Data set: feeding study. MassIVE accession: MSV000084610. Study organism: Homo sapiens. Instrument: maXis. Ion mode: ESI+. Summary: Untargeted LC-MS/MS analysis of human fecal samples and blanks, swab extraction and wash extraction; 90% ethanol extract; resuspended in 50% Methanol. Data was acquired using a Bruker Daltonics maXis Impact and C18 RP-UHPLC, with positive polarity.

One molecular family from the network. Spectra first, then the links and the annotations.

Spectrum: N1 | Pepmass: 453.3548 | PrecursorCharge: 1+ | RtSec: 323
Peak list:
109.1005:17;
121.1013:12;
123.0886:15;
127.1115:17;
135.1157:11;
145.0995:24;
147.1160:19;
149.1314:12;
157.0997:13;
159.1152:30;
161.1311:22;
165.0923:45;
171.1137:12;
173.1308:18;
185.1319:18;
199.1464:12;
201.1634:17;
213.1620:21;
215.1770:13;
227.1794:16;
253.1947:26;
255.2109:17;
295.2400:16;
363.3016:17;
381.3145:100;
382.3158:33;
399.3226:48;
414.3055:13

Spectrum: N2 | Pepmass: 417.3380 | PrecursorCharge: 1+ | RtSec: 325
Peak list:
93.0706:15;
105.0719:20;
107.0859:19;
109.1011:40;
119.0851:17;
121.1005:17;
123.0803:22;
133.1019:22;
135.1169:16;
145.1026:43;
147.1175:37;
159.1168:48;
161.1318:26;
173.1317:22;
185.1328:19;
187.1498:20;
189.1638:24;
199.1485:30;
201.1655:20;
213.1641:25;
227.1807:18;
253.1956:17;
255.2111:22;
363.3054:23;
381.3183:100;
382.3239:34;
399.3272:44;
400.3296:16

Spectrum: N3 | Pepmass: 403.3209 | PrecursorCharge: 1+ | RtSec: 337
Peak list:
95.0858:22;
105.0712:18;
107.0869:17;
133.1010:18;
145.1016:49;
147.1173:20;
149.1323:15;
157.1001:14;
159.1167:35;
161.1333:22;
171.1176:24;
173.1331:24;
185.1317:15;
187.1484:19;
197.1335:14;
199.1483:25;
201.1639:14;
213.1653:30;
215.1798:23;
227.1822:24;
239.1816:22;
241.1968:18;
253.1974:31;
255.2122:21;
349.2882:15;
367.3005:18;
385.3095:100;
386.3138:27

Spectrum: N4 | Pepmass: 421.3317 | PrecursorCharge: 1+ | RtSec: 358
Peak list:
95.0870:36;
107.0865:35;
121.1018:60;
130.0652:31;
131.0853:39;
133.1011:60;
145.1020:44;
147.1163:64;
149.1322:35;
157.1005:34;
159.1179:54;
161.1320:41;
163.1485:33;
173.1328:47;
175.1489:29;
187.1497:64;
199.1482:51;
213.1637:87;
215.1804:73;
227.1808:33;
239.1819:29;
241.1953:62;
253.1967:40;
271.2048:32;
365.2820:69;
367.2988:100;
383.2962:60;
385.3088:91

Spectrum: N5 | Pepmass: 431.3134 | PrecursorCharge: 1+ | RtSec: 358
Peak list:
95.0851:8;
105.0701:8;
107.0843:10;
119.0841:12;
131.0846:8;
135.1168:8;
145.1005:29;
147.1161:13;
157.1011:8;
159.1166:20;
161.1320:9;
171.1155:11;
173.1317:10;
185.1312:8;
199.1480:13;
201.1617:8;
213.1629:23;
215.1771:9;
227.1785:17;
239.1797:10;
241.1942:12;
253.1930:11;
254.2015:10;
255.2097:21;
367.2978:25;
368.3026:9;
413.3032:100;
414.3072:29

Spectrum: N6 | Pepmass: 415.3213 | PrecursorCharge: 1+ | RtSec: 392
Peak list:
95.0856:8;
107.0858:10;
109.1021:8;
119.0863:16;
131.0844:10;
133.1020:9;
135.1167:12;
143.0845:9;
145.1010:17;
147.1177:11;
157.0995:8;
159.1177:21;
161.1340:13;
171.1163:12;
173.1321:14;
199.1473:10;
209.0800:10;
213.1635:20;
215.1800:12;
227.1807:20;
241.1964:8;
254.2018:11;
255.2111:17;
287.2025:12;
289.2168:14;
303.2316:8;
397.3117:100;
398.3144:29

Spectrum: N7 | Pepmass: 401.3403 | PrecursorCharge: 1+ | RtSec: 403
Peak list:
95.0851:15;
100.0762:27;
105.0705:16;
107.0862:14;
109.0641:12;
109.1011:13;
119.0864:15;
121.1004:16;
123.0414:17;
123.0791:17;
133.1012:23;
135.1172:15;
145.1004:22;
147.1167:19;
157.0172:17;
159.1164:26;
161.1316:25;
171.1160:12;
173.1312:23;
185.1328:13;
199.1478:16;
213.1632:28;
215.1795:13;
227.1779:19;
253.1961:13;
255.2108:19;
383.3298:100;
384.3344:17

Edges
N3 to N5: +27.9925, +CO
N3 to N6: +12.0003, +C
N3 to N2: +14.0171, +CH2
N3 to N4: +18.0108, +H2O
N7 to N3: +1.9807, +O -CH2
N2 to N1: +36.0168, +H4O2

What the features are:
N3: C26H46O5, [M+H-2H2O]+, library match (level 2). SMILES CC(CCC(O)CCO)C1CCC2C3C(O)CC4CC(O)CCC4(C)C3CC(O)C12C
N5: Level 2: C27H46O6 | [M+H-2H2O]+ | CC(CCCC(CO)C(=O)O)C1CCC2C3C(O)CC4CC(O)CCC4(C)C3CC(O)C12C
N6: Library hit: trihydroxycholestanoic acid; C27H46O5; [M+H-2H2O]+; CC(CCCC(C)C1CCC2C3C(O)CC4CC(O)CCC4(C)C3CC(O)C12C)C(=O)O.
N2: [M+H-2H2O]+ of 5beta-Bufol (C27H48O5); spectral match. CC(CCCC(C)(O)CO)C1CCC2C3C(O)CC4CC(O)CCC4(C)C3CC(O)C12C The isomer CC(CO)C(O)CCC(C)C1CCC2C3C(O)CC4CC(O)CCC4(C)C3CC(O)C12C fits about as well.
N4: Ion formula C26H45O4+; adduct and structure open.
N7: Ion formula C27H45O2+; adduct and structure open.
N1: [M+H]+ of C27H48O5; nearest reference CC(CO)C(O)CCC(C)C1CCC2C3C(O)CC4CC(O)CCC4(C)C3CC(O)C12C, or a close isomer. The spectrum does not separate it from 5beta-Bufol (CC(CCCC(C)(O)CO)C1CCC2C3C(O)CC4CC(O)CCC4(C)C3CC(O)C12C).
